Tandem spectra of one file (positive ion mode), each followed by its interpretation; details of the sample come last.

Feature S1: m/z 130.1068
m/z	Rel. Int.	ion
68.0228	0.20
71.0589	1.00	C3H7N2+ loss of CH5N3
85.0494	0.23
88.0851	0.14	C3H10N3+ loss of CH2N2
96.0538	0.03
113.0804	0.19	C4H9N4+ loss of NH3
130.1063	0.08	C4H12N5+ precursor
What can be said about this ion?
C4H12N5+; most likely C4H11N5 as [M+H]+. No structure assigned. Likely class: Organonitrogen compounds. (p = 1.00). Eluted at 14 s.

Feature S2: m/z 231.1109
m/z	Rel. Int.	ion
117.0554	0.04
118.0636	0.07	C8H8N+
130.0639	0.19	C9H8N+ indolylmethyl (quinolinium)
142.0632	0.05	C10H8N+ loss of C3H7NO2
143.0713	0.43
144.0771	0.09
146.0583	0.13	C9H8NO+ loss of C4H7NO
154.0635	0.11	C11H8N+ loss of C2H7NO2
155.0685	0.04
156.0789	0.08	C11H10N+ loss of C2H5NO2
157.0860	0.10
158.0947	1.00	C11H12N+ loss of C2H3NO2
159.0966	0.09
167.0707	0.06
168.0784	0.44	C12H10N+ loss of CH5NO2
169.0819	0.04
170.0549	0.03
170.0938	0.03	C12H12N+ loss of CH3NO2
188.0694	0.03	C11H10NO2+ loss of C2H5N
214.0834	0.05	C13H12NO2+ loss of NH3
Which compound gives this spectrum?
C13H14N2O2, seen as [M+H]+. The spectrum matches Tetrahydroharman-3-carboxylic acid, CC1NC(C(=O)O)Cc2c1[nH]c1ccccc21 (MSI level 2). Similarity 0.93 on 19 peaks. Eluted at 135 s.

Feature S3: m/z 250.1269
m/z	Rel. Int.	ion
72.0786	0.06	C4H10N+
84.0789	0.12	C5H10N+
85.0271	0.04
86.0934	0.04
87.0300	0.08
114.0894	0.10	C6H12NO+
116.0692	0.05	C5H10NO2+
126.0892	0.04	C7H12NO+
131.0558	0.21
137.0437	0.25	C4H9O5+
142.0846	0.04	C7H12NO2+
150.0901	0.05	C9H12NO+
168.0998	0.42	C9H14NO2+ loss of CH6O4
169.1031	0.05
184.0961	0.05	C9H14NO3+ loss of CH6O3
186.1111	1.00	C9H16NO3+ loss of CH2O2 + H2O
187.1122	0.06
202.1063	0.03
204.1235	0.08	C9H18NO4+ loss of CH2O2
212.0889	0.04
214.1045	0.23	C10H16NO4+ loss of 2 H2O
232.1158	0.12	C10H18NO5+ loss of H2O
Best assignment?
C10H20NO6+; most likely C10H19NO6 as [M+H]+. No structure assigned. (p = 0.98). Eluted at 18 s.
Possible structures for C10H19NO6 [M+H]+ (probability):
- CC(C)C(NCC(=O)C(O)C(O)CO)C(=O)O, p=0.30
- O=C(O)CCCCNCC1(O)OCC(O)C1O, p=0.08
- not listed, p=0.62

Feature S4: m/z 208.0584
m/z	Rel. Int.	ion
89.0371	0.04
116.0471	0.08	C8H6N+ loss of C2H4O4
128.0488	0.06	C9H6N+ loss of CH4O4
134.0539	0.07
144.0424	0.67	C9H6NO+ loss of CH2O2 + H2O
145.0438	0.09
146.0565	0.04
148.0384	0.20	C8H6NO2+ loss of C2H4O2
149.0730	0.04
149.1059	0.11
158.9713	0.04
162.0530	1.00	C9H8NO2+ loss of CH2O2
163.0556	0.12
Identity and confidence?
C10H10NO4+; most likely C10H9NO4 as [M+H]+. No structure assigned. Likely class: Indoles and derivatives. (p = 0.98). Eluted at 41 s.
Possible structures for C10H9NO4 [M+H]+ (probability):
- 2-(7-hydroxy-2-oxo-1,3-dihydroindol-3-yl)acetic acid, O=C(O)CC1C(=O)Nc2c(O)cccc21, p=0.14
- 2-(6-hydroxy-2-oxo-1,3-dihydroindol-3-yl)acetic acid, O=C(O)CC1C(=O)Nc2cc(O)ccc21, p=0.05
- 2-(5-hydroxy-2-oxo-1,3-dihydroindol-3-yl)acetic acid, O=C(O)CC1C(=O)Nc2ccc(O)cc21 (in silico), p=0.03
- not listed, p=0.78

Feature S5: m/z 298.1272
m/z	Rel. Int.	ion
87.0297	0.12
91.0523	0.13	C7H7+
103.0517	0.18	C8H7+
105.0677	0.11	C8H9+
120.0792	0.59	C8H10N+
129.0693	0.05	C10H9+
130.0629	0.25	C9H8N+
131.0547	0.31
132.0788	0.46	C9H10N+
134.0947	0.07	C9H12N+
144.0791	0.26	C10H10N+
156.0786	0.22	C11H10N+
162.0899	0.18	C10H12NO+
170.0956	0.07	C12H12N+
174.0896	0.15	C11H12NO+
176.0683	0.05	C10H10NO2+
198.0896	0.19	C13H12NO+
216.1010	0.31	C13H14NO2+ loss of CH6O4
234.1102	1.00	C13H16NO3+ loss of CH2O2 + H2O
235.1134	0.17
262.1056	0.40	C14H16NO4+ loss of 2 H2O
280.1166	0.13	C14H18NO5+ loss of H2O
What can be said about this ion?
C14H20NO6+; most likely C14H19NO6 as [M+H]+. No structure assigned. (p = 0.99). Eluted at 30 s.
Possible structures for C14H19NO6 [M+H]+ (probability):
- O=C(O)C(Cc1ccccc1)NCC1(O)OCC(O)C1O, p=0.28
- O=CC(NC(Cc1ccccc1)C(=O)O)C(O)C(O)CO (in silico), p=0.05
- O=C(O)C(Cc1ccccc1)N=CC(O)C(O)C(O)CO (in silico), p=0.03
- not listed, p=0.64

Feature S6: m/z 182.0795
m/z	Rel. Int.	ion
77.0366	0.05	C6H5+ phenyl
91.0525	1.00	C7H7+ benzyl/tropylium
92.0554	0.06
95.0473	0.39	C6H7O+ loss of C3H5NO2
103.0524	0.04	C8H7+ loss of CH5NO3
107.0474	0.18	C7H7O+ hydroxybenzyl
109.0633	0.06	C7H9O+ loss of C2H3NO2
118.0631	0.07	C8H8N+ loss of CH2O2 + H2O
119.0472	0.56	C8H7O+ loss of CH5NO2
120.0514	0.04
123.0420	0.48	C7H7O2+ loss of C2H5NO
124.0454	0.04
136.0737	0.60	C8H10NO+ tyrosine immonium
137.0769	0.05
138.1135	0.03
147.0418	0.07	C9H7O2+ loss of H2O + NH3
What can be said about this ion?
[M+H]+, C9H11NO3, NC(Cc1ccc(O)cc1)C(=O)O, Tyrosine [level 2]. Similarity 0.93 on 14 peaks. Eluted at 19 s.

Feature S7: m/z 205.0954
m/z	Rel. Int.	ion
91.0527	0.07	C7H7+
115.0523	0.17	C9H7+ loss of C2H6N2O2
117.0561	0.13
118.0632	1.00	C8H8N+ loss of C3H5NO2
119.0667	0.06
130.0631	0.17	C9H8N+ indolylmethyl (quinolinium)
132.0789	0.24	C9H10N+ loss of C2H3NO2
142.0630	0.21	C10H8N+ loss of CH5NO2
143.0710	0.35
144.0784	0.42	C10H10N+ loss of CH3NO2
145.0815	0.03
146.0582	0.91	C9H8NO+ loss of C2H5NO
147.0614	0.08
159.0898	0.17	C10H11N2+ tryptophan immonium
170.0580	0.18	C11H8NO+ loss of H2O + NH3
188.0686	0.15	C11H10NO2+ loss of NH3
Identity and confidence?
Level 2: Tryptophan | C11H12N2O2 | [M+H]+ | NC(Cc1c[nH]c2ccccc12)C(=O)O. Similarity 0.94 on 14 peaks. Eluted at 48 s.

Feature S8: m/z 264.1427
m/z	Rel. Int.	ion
86.0944	0.15	C5H12N+
87.0292	0.11
98.0952	0.03	C6H12N+
114.0531	0.05
126.0526	0.03	C6H8NO2+
128.1050	0.11	C7H14NO+
131.0563	0.21
132.0998	0.07	C6H14NO2+
136.0378	0.03
144.0641	0.06
164.1059	0.04	C10H14NO+
182.1158	0.29	C10H16NO2+ loss of CH6O4
190.0685	0.04
200.1266	1.00	C10H18NO3+ loss of CH2O2 + H2O
201.1303	0.08
218.1384	0.06	C10H20NO4+ loss of CH2O2
228.1211	0.24	C11H18NO4+ loss of 2 H2O
246.1317	0.07	C11H20NO5+ loss of H2O
Annotation?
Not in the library, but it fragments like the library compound (CC(C)(C)C(N)C(=O)OCC(=O)C(O)C(O)C(O)CO) offset by -30.0106 = -CH2O. Ion C11H22NO6+, neutral C11H21NO6. The formula is firmer than the structure. Eluted at 22 s.

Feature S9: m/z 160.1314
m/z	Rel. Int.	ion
70.0630	0.07	C4H8N+ loss of C4H10O2
83.0471	0.38	C5H7O+ loss of C3H11NO
86.0964	0.19	C5H12N+ loss of C3H6O2
98.0930	0.05
101.0595	0.45	C5H9O2+ loss of C3H9N
160.1312	1.00	C8H18NO2+ precursor
Annotation?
The ion is C8H18NO2+. (p = 1.00). Eluted at 14 s.

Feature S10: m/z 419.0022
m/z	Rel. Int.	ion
81.0319	0.07
85.0273	0.10	C4H5O2+
110.9737	0.14
127.0355	0.08	C4H8NaO3+
145.0040	0.14
146.9488	0.06
158.9937	0.22
163.0136	0.15
164.9843	0.08
170.9931	0.08
182.9941	0.37
201.0045	0.26
218.9722	0.13
219.0175	0.14
220.9693	0.07
221.0163	0.92
223.0143	0.20
236.9836	0.09
238.9830	1.00
240.9793	0.54
290.9898	0.12
419.0023	0.98	C12H19Cl3NaO8+ precursor
What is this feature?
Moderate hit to Sucralose, OCC1OC(OC2(CCl)OC(CCl)C(O)C2O)C(O)C(O)C1Cl; C12H19Cl3O8 as [M+Na]+. The formula is firmer than the structure. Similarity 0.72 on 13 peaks. Eluted at 146 s.

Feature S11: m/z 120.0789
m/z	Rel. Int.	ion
65.0378	0.04
77.0370	0.33	C6H5+ loss of C2H5N
91.0527	0.49	C7H7+ loss of CH3N
92.0566	0.07
93.0674	0.04	C7H9+ loss of HCN
95.0456	0.05
102.0444	0.09
103.0522	1.00	C8H7+ loss of NH3
104.0553	0.08
105.0425	0.14
118.0624	0.06
120.0786	0.25	C8H10N+ precursor
Annotation?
The ion is C8H10N+. (p = 1.00). Eluted at 27 s.

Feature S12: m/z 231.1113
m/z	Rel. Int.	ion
118.0629	0.06	C8H8N+
130.0627	0.17	C9H8N+ indolylmethyl (quinolinium)
143.0714	0.38
144.0765	0.12
146.0585	0.12	C9H8NO+ loss of C4H7NO
154.0624	0.10	C11H8N+ loss of C2H7NO2
156.0789	0.11	C11H10N+ loss of C2H5NO2
157.0867	0.10
158.0949	1.00	C11H12N+ loss of C2H3NO2
159.0967	0.08
167.0721	0.05
168.0788	0.31	C12H10N+ loss of CH5NO2
169.0854	0.07
188.0688	0.04	C11H10NO2+ loss of C2H5N
214.0845	0.04	C13H12NO2+ loss of NH3
Identity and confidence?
[M+H]+ of Tetrahydroharman-3-carboxylic acid (C13H14N2O2); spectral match. CC1NC(C(=O)O)Cc2c1[nH]c1ccccc21 No standard was run, so an isomer is possible. Eluted at 99 s.

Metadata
Organism or sample type: Homo sapiens
Instrument: maXis
Preparation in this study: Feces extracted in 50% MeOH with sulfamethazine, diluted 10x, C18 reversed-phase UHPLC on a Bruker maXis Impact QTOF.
Method: C18 RP-UHPLC, Bruker maXis Impact
Clinical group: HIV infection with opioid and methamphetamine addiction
Extract: 50% methanol
Material: feces
Treatment: no buffer
Project: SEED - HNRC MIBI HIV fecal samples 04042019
